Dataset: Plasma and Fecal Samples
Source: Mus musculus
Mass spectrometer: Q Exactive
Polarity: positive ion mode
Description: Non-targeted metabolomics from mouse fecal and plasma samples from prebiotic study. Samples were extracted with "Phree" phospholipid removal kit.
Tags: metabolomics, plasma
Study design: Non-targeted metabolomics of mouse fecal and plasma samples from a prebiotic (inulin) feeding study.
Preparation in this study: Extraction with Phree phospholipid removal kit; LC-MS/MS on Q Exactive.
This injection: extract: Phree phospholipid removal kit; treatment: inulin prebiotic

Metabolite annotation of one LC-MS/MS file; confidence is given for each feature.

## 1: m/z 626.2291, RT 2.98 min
85.029=51 <C4H5O2+>
97.029=20 <C5H5O2+>
99.045=14 <C5H7O2+>
103.039=64 <C4H7O3+>
109.029=17 <C6H5O2+>
127.039=100 <C6H7O3+>
145.050=67 <C6H9O4+>
163.060=25 <C6H11O5+>
207.065=24 <C11H11O4+>
231.066=22 <C13H11O4+>
247.082=16 <C10H15O7+>
249.076=32 <C13H13O5+>
271.081=13 <C12H15O7+>
289.093=9 <C12H17O8+>
ID: Ion formula C25H40NO17+; adduct and structure open. Class: Saccharolipids. (p = 1.00)

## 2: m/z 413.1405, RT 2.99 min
84.081=5
85.029=3 <C4H5O2+>
86.097=4
120.066=16 <C4H10NO3+>
130.086=3
136.062=100 <C5H6N5+>
162.041=91 <C6H4N5O+>
177.054=4
203.053=3
213.123=4
244.108=6
281.099=85 <C10H13N6O4+>
395.090=4
395.290=3
ID: Level 3: C15H20N6O8 | [M+H]+ | N6-Threonylcarbamoyladenosine or isomer | CC(O)C(NC(=O)Nc1ncnc2c1ncn2C1OC(CO)C(O)C1O)C(=O)O. Belongs to Purine nucleosides.

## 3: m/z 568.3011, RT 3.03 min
85.029=27 <C4H5O2+>
109.102=27 <C8H13+>
119.086=17 <C9H11+>
133.101=53 <C10H13+>
135.117=20 <C10H15+>
147.116=26 <C11H15+>
153.091=18 <C9H13O2+>
173.133=71 <C13H17+>
175.148=31 <C13H19+>
191.143=62 <C13H19O+>
209.154=100 <C13H21O2+>
227.092=18 <C11H15O5+>
227.164=46 <C13H23O3+>
239.150=22 <C10H23O6+>
ID: Ion C25H46NO13+, likely [M+NH4]+ of C25H42O13; structure open. (p = 0.98)

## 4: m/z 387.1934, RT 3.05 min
86.097=21 <C5H12N+>
107.050=33 <C7H7O+>
121.065=32 <C8H9O+>
136.076=22 <C8H10NO+>
147.044=16 <C9H7O2+>
148.076=11 <C9H10NO+>
162.055=70 <C9H8NO2+>
208.061=18 <C10H10NO4+>
222.076=40 <C11H12NO4+>
286.108=7 <C16H16NO4+>
300.123=14 <C17H18NO4+ (C4H9NO lost)>
306.169=24
328.118=12 <C18H18NO5+ (C3H9N lost)>
387.194=100 <precursor>
ID: Ion C21H27N2O5+, likely [M]+ of C21H27N2O5; structure open. Class: Carboxylic acids and derivatives. (p = 0.93).
Structure candidates for C21H27N2O5 [M]+, most likely first: C[N+](C)(C)C(Cc1ccc(O)cc1)C(=O)NC(Cc1ccc(O)cc1)C(=O)O (in silico) 0.22 | none of these 0.78

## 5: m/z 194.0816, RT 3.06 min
89.039=2
91.055=2
98.061=13
117.034=6 <C8H5O+ (C2H7NO2 lost)>
126.055=2
134.105=3
145.029=46 <C9H5O2+ (CH7NO lost)>
149.060=3 <C9H9O2+ (CH3NO lost)>
152.071=3 <C8H10NO2+ (C2H2O lost)>
153.041=2
163.039=2 <C9H7O3+ caffeoyl acylium>
166.087=3
177.055=100 <C10H9O3+ feruloyl acylium>
194.081=20 <precursor>
ID: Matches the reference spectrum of Ferulamide. Formula C10H11NO3, ion [M+H]+, structure COc1cc(C=CC(N)=O)ccc1O. (Cinnamic acids and derivatives)

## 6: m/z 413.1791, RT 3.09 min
84.081=2
86.097=2
98.976=1
110.072=1
158.996=2
177.055=1
203.053=75 <C6H12NaO6+>
213.125=1
219.018=1
227.063=1
233.115=24 <C12H18NaO3+>
251.126=1
367.071=2
413.179=100 <precursor>
ID: Ion formula C18H30NaO9+; adduct and structure open. (p = 0.90)

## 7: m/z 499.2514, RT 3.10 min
84.045=100 <C4H6NO+>
86.097=23 <C5H12N+>
101.072=69 <C4H9N2O+>
129.066=64 <C5H9N2O2+>
197.129=34 <C10H17N2O2+>
212.104=22 <C9H14N3O3+>
222.088=22 <C10H12N3O3+>
223.072=20
240.098=91 <C10H14N3O4+>
242.150=86 <C11H20N3O3+>
243.134=44 <C11H19N2O4+>
260.161=25 <C11H22N3O4+>
351.130=20 <C15H19N4O6+>
368.158=47 <C15H22N5O6+>
ID: Ion C21H35N6O8+, likely [M+H]+ of C21H34N6O8; structure open. Class: Polypeptides. (p = 0.97)

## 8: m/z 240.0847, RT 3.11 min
84.081=5 <C5H10N+>
127.001=22 <C3H4NaO4+>
151.039=5 <C8H7O3+ (CH8NNaO2 lost)>
154.084=5 <C6H13NNaO2+ (C3H2O3 lost)>
176.127=3
194.027=3
194.082=3
196.095=67 <C8H15NNaO3+ (CO2 lost)>
208.098=2
222.022=3
222.075=3 <C9H13NNaO4+ (H2O lost)>
222.112=3
222.132=8
240.085=100 <precursor>
ID: Ion C9H15NNaO5+, likely [M+Na]+ of C9H15NO5; structure open. Class: Carboxylic acids and derivatives. (p = 0.94).
Structure candidates for C9H15NO5 [M+Na]+, most likely first: 2-[(2-carboxyacetyl)amino]-3-methylpentanoic acid, CCC(C)C(NC(=O)CC(=O)O)C(=O)O (in silico) 0.09 | 2-[(2-carboxyacetyl)amino]-4-methylpentanoic acid, CC(C)CC(NC(=O)CC(=O)O)C(=O)O (in silico) 0.07 | none of these 0.84

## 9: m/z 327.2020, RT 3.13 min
84.082=4
86.097=2
87.045=3
89.060=100 <C4H9O2+ (*CCOCCO)>
107.071=1
130.086=3
133.086=55 <C6H13O3+ (*CCOCCOCCO)>
147.044=2
147.113=2
151.039=3
177.113=12 <C8H17O4+ (*CCOCCOCCOCCO)>
239.149=2
283.175=2
327.203=4 <precursor>
ID: Best structure, with high confidence: heptaethylene glycol, OCCOCCOCCOCCOCCOCCOCCO (C14H30O8, [M+H]+). Class: Organooxygen compounds. (p = 0.97).
Structure candidates for C14H30O8 [M+H]+, most likely first: heptaethylene glycol, OCCOCCOCCOCCOCCOCCOCCO 0.97 | none of these 0.03

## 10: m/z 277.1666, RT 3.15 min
89.108=1
91.055=2 <C7H7+ benzyl/tropylium>
97.077=1
114.103=32 <C5H12N3+ (*CCCCN=C(N)N)>
115.087=13 <C5H11N2O+>
119.049=4 <C8H7O+ (*C=Cc1ccc(O)cc1)>
120.081=1
131.130=2 <C5H15N4+ (*NCCCCN=C(N)N)>
147.044=100 <C9H7O2+ coumaroyl acylium>
217.134=18 <C13H17N2O+ (CH4N2O lost)>
218.118=16 <C13H16NO2+ (*CCCCNC(=O)C=Cc1ccc(O)cc1)>
235.144=2 <C13H19N2O2+ (CH2N2 lost)>
260.140=28 <C14H18N3O2+ (NH3 lost)>
277.166=100 <precursor>
ID: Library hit: Coumaroyl agmatine; C14H20N4O2; [M+H]+; NC(N)=NCCCCNC(=O)C=Cc1ccc(O)cc1. Compound class: Phenylpropanoids and polyketides / Cinnamic acids and derivatives.

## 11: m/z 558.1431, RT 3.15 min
84.082=1
85.029=1
86.097=2
113.021=1
140.068=4
185.043=3
201.038=2
203.053=4 <C6H12NaO6+>
259.079=4 <C9H16NaO7+>
305.084=2
347.095=100 <C12H20NaO10+>
365.106=31 <C12H22NaO11+>
393.101=16 <C13H22NaO12+>
558.141=8 <precursor>
ID: Ion C21H29NNaO15+, likely [M+Na]+ of C21H29NO15; structure open. (p = 0.97).
Structure candidates for C21H29NO15 [M+Na]+, most likely first: COc1ccc2c(c1)OC(OC1OC(COC3OC(CO)C(O)C(O)C3O)C(O)C(O)C1O)C(=O)N2O (in silico) 0.07 | COc1ccc2c(c1)OC(OC1OC(CO)C(OC3OC(CO)C(O)C(O)C3O)C(O)C1O)C(=O)N2O (in silico) 0.05 | none of these 0.88

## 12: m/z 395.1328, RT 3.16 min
84.081=1
86.097=1
185.042=6 <C6H10NaO5+>
217.048=1 <C10H10NaO4+>
219.063=5
232.071=10 <C11H13NaO4+•>
233.079=14 <C11H14NaO4+>
307.130=1
314.167=2
351.086=1
364.113=2 <C16H21NaO8+•>
395.134=100 <precursor>
ID: Formula C17H24O9, ion [M+Na]+. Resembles Syringin (C1(O)C(Oc2c(OC)cc(C=CCO)cc2OC)OC(CO)C(O)C1O) but not peak for peak; possibly an isomer. Compound class: Organic oxygen compounds > Organooxygen compounds.

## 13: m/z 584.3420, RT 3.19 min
86.097=36 <C5H12N+>
130.050=9 <C5H8NO3+>
147.077=22 <C5H11N2O3+>
183.150=100 <C10H19N2O+>
211.144=81 <C11H19N2O2+>
226.083=11 <C9H12N3O4+>
227.067=8 <C9H11N2O5+>
228.134=6 <C10H18N3O3+>
244.093=18 <C9H14N3O5+>
261.119=23 <C9H17N4O5+>
324.228=11 <C17H30N3O3+>
374.204=7 <C15H28N5O6+>
438.272=10 <C21H36N5O5+>
584.341=34 <precursor>
ID: Ion C26H46N7O8+, likely [M+H]+ of C26H45N7O8; structure open. Class: Polypeptides. (p = 0.92)

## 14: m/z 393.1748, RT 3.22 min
123.053=5 <C4H8N2NaO+>
152.032=2
234.085=9 <C9H13N3NaO3+>
235.069=6 <C9H12N2NaO4+>
262.080=15 <C10H13N3NaO4+>
263.064=10 <C10H12N2NaO5+>
280.091=100 <C10H15N3NaO5+>
393.175=78 <precursor>
ID: Ion C16H26N4NaO6+, likely [M+Na]+ of C16H26N4O6; structure open. (p = 0.98).
Structure candidates for C16H26N4O6 [M+Na]+, most likely first: CCC(C)C(NC(=O)C(CCC(N)=O)NC(=O)C1CCC(=O)N1)C(=O)O (in silico) 0.07 | CC(C)CC(NC(=O)C(CCC(N)=O)NC(=O)C1CCC(=O)N1)C(=O)O (in silico) 0.03 | none of these 0.90

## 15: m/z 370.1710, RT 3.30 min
84.081=1
85.029=3
85.065=25 <C5H9O+>
86.097=1
103.076=3
110.060=1
113.024=2
141.018=10 <C6H5O4+>
159.029=1
159.102=100 <C8H15O3+>
177.112=38 <C8H17O4+>
207.065=1
317.124=2
335.132=1
ID: Ion C14H28NO10+, likely [M+NH4]+ of C14H24O10; structure open. (p = 0.99)

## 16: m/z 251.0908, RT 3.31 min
86.097=2
91.055=2 <C7H7+>
119.050=5 <C8H7O+>
120.081=1
121.065=1 <C8H9O+>
147.044=7 <C9H7O2+>
175.039=19 <C10H7O3+ (C3H8O2 lost)>
177.091=1 <C11H13O2+ (C2H2O3 lost)>
207.066=14 <C11H11O4+ (C2H4O lost)>
215.081=1
215.118=1
233.078=2
236.069=2
251.092=100 <precursor>
ID: Ion formula C13H15O5+; adduct and structure open. Class: Cinnamic acids and derivatives. (p = 0.90)

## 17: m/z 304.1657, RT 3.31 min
107.050=7 <C7H7O+>
120.081=7 <C8H10N+>
127.087=4 <C6H11N2O+>
130.065=5 <C9H8N+>
136.076=37 <C8H10NO+>
146.060=12 <C9H8NO+>
157.097=4 <C7H13N2O2+>
159.092=4 <C10H11N2+>
188.071=100 <C11H10NO2+>
190.123=12 <C12H16NO+>
197.045=12
205.098=66 <C11H13N2O2+ (C5H9NO lost)>
235.145=14 <C13H19N2O2+ (C3H3NO lost)>
263.140=44 <C14H19N2O3+ (C2H3N lost)>
ID: Ion formula C16H22N3O3+; adduct and structure open. Class: Carboxylic acids and derivatives. (p = 1.00)

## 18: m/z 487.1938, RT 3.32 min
81.034=4
109.029=2
130.065=100 <C9H8N+>
144.081=8 <C10H10N+>
172.076=33 <C11H10NO+>
176.071=27 <C10H10NO2+>
191.082=21 <C10H11N2O2+>
218.081=3
226.087=4
307.129=12 <C15H19N2O5+>
320.113=4 <C16H18NO6+>
325.140=17 <C15H21N2O6+>
338.124=15 <C16H20NO7+>
380.134=9 <C18H22NO8+>
ID: Ion C21H31N2O11+, likely [M+NH4]+ of C21H27NO11; structure open. (p = 0.95)

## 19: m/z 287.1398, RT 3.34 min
182.084=3
195.092=2
197.045=1
206.084=2
207.092=1
208.100=5
209.107=12 <C14H13N2+ (C2H6O3 lost)>
221.107=1
223.123=3
233.108=4 <C16H13N2+ (3 H2O lost)>
251.118=13 <C16H15N2O+ (2 H2O lost)>
269.129=100 <C16H17N2O2+ (H2O lost)>
287.139=44 <precursor>
ID: Ion C16H19N2O3+, likely [M+H]+ of C16H18N2O3; structure open. Class: Harmala alkaloids. (p = 0.99).
Structure candidates for C16H18N2O3 [M+H]+, most likely first: OCC(O)C(O)CCc1nccc2c1[nH]c1ccccc12 (in silico) 0.11 | none of these 0.89

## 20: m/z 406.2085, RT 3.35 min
85.029=7 <C4H5O2+>
85.065=68 <C5H9O+>
111.045=7 <C6H7O2+>
119.086=8 <C9H11+>
121.102=6 <C9H13+>
131.086=31 <C10H11+>
145.101=16 <C11H13+>
149.096=30 <C10H13O+>
163.112=17 <C11H15O+>
165.091=6 <C10H13O2+>
167.107=31 <C10H15O2+>
191.107=77 <C12H15O2+>
209.118=86 <C12H17O3+>
227.128=100 <C12H19O4+>
ID: Putatively 12:4+3O fatty acyl hexoside (C18H28O9, [M+NH4]+): C1(CC(=O)O)CCC(=O)C1CC=CCCOC1OC(CO)C(O)C(O)C1O A positional isomer or stereoisomer could give the same spectrum. (Fatty Acyls)

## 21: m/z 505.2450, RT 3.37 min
86.097=50 <C5H12N+>
104.053=64 <C4H10NS+>
129.066=17 <C5H9N2O2+>
132.102=52 <C6H14NO2+>
143.118=18 <C7H15N2O+>
161.074=19 <C6H13N2OS+>
186.088=24 <C7H12N3O3+>
189.070=100
189.124=37 <C8H17N2O3+>
246.145=22 <C10H20N3O4+>
260.107=46
298.151=26 <C12H20N5O4+>
317.129=16 <C12H21N4O4S+>
505.244=52 <precursor>
ID: Ion C20H37N6O7S+, likely [M+H]+ of C20H36N6O7S; structure open. (p = 0.96)

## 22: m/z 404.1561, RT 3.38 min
75.045=1
85.029=3
86.097=3
91.055=77 <C7H7+>
137.060=10 <C8H9O2+>
141.018=4 <C6H5O4+>
175.040=2
189.127=1
193.086=100 <C11H13O3+>
207.066=6 <C11H11O4+>
207.138=1
211.097=9 <C11H15O4+>
225.076=1
369.120=4 <C17H21O9+ (H2O + NH3 lost)>
ID: Ion C17H26NO10+, likely [M+NH4]+ of C17H22O10; structure open. Class: Organooxygen compounds. (p = 0.99).
Structure candidates for C17H22O10 [M+NH4]+, most likely first: O=C(Cc1ccccc1)OCC(CO)OC1OC(C(=O)O)C(O)C(O)C1O (in silico) 0.07 | O=C(Cc1ccccc1)OCC(O)COC1OC(C(=O)O)C(O)C(O)C1O (in silico) 0.04 | none of these 0.89

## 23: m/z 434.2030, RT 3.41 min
83.050=16 <C5H7O+>
85.029=13 <C4H5O2+>
135.044=9 <C8H7O2+>
149.096=15 <C10H13O+>
153.055=13 <C8H9O3+>
161.060=9 <C10H9O2+>
167.070=14 <C9H11O3+>
177.091=33 <C11H13O2+>
179.070=22 <C10H11O3+>
191.107=28 <C12H15O2+>
193.086=39 <C11H13O3+>
209.118=10 <C12H17O3+>
219.102=55 <C13H15O3+>
237.112=100 <C13H17O4+>
ID: Ion C19H32NO10+, likely [M+NH4]+ of C19H28O10; structure open. (p = 0.94)

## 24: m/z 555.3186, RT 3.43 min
98.097=10 <C6H12N+>
112.113=40 <C7H14N+>
129.139=42 <C7H17N2+>
151.076=9 <C9H11O2+>
155.118=11 <C8H15N2O+>
163.039=25 <C9H7O3+>
191.071=47 <C11H11O3+>
220.097=10 <C12H14NO3+>
247.145=8 <C14H19N2O2+>
248.128=37 <C14H18NO3+>
319.202=21 <C18H27N2O3+>
391.234=8 <C20H31N4O4+>
393.286=11 <C21H37N4O3+>
555.319=100 <precursor>
ID: Ion C30H43N4O6+, likely [M+H]+ of C30H42N4O6; structure open. (p = 0.94)

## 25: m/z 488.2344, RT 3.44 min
81.034=4
83.086=9 <C6H11+>
85.029=100 <C4H5O2+>
86.097=3
91.040=7 <C3H7O3+>
97.029=30 <C5H5O2+>
99.045=4
101.097=10 <C6H13O+>
109.029=12 <C6H5O2+>
127.039=42 <C6H7O3+>
145.050=74 <C6H9O4+>
147.102=3
163.060=18 <C6H11O5+>
309.155=3
ID: Ion C19H38NO13+, likely [M+NH4]+ of C19H34O13; structure open. Class: Fatty Acyls. (p = 0.98)

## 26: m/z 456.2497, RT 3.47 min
86.097=9 <C5H12N+>
119.050=7 <C8H7O+>
147.044=100 <C9H7O2+>
155.118=21 <C8H15N2O+>
172.145=18 <C8H18N3O+>
203.118=7 <C12H15N2O+>
204.102=83 <C12H14NO2+>
218.118=6 <C13H16NO2+>
221.129=11 <C12H17N2O2+>
274.192=10 <C16H24N3O+>
275.176=18 <C16H23N2O2+>
292.202=56 <C16H26N3O2+>
318.182=18 <C17H24N3O3+>
438.239=69 <C25H32N3O4+ (H2O lost)>
ID: Ion C25H34N3O5+, likely [M+H]+ of C25H33N3O5; structure open. (p = 0.90)

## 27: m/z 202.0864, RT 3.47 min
84.081=21
86.097=4
100.113=5
143.073=4
144.044=3
156.081=11 <C11H10N+ (CH2O2 lost)>
156.175=61
160.076=100 <C10H10NO+ (C2H2O lost)>
170.060=7 <C11H8NO+ (CH4O lost)>
184.076=18 <C12H10NO+ (H2O lost)>
184.133=5
184.170=6
188.038=15
202.086=32 <precursor>
ID: Ion formula C12H12NO2+; adduct and structure open. (p = 0.99)

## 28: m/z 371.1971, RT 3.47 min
103.055=6 <C8H7+>
105.070=7 <C8H9+>
131.049=3 <C9H7O+>
136.076=11 <C8H10NO+>
162.055=33 <C9H8NO2+>
165.055=4 <C9H9O3+>
177.022=3
182.081=4 <C9H12NO3+>
208.061=7 <C10H10NO4+>
238.123=3 <C16H16NO+>
266.118=6 <C17H16NO2+>
284.128=5 <C17H18NO3+ (C4H9NO lost)>
312.123=3 <C18H18NO4+ (C3H9N lost)>
371.197=100 <precursor>
ID: Ion formula C21H27N2O4+; adduct and structure open. (p = 0.99)

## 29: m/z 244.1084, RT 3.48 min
81.045=84 <C4H5N2+>
84.082=1
86.097=2
105.034=3
122.072=100 <C6H8N3+>
140.082=5 <C6H10N3O+>
185.118=19
196.095=5
226.107=1
244.109=96 <precursor>
ID: Ion C13H14N3O2+, likely [M+H]+ of C13H13N3O2; structure open. (p = 0.83).
Structure candidates for C13H13N3O2 [M+H]+, most likely first: Cc1ncc(COC(=O)c2ccccc2)c(N)n1 (in silico) 0.20 | none of these 0.80

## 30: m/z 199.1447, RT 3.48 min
93.070=2
95.050=2
100.076=17 <C5H10NO+ (C5H9NO lost)>
126.128=100 <C8H16N+ (C2H3NO2 lost)>
135.081=2
140.047=7
153.102=3
154.123=30 <C9H16NO+ (CH3NO lost)>
156.042=4
163.087=3
171.065=4
171.149=74 <C9H19N2O+ (CO lost)>
181.098=3
199.144=94 <precursor>
ID: Ion formula C10H19N2O2+; adduct and structure open. (p = 0.99).
Structure candidates for C10H18N2O2 [M+H]+, most likely first: 3,6-Diisopropylpiperazine-2,5-dione, CC(C)C1NC(=O)C(C(C)C)NC1=O 0.39 | 3-ethyl-3-methyl-6-propan-2-ylpiperazine-2,5-dione, CCC1(C)NC(=O)C(C(C)C)NC1=O 0.04 | 3-propan-2-yl-6-propylpiperazine-2,5-dione, CCCC1NC(=O)C(C(C)C)NC1=O 0.03 | none of these 0.54
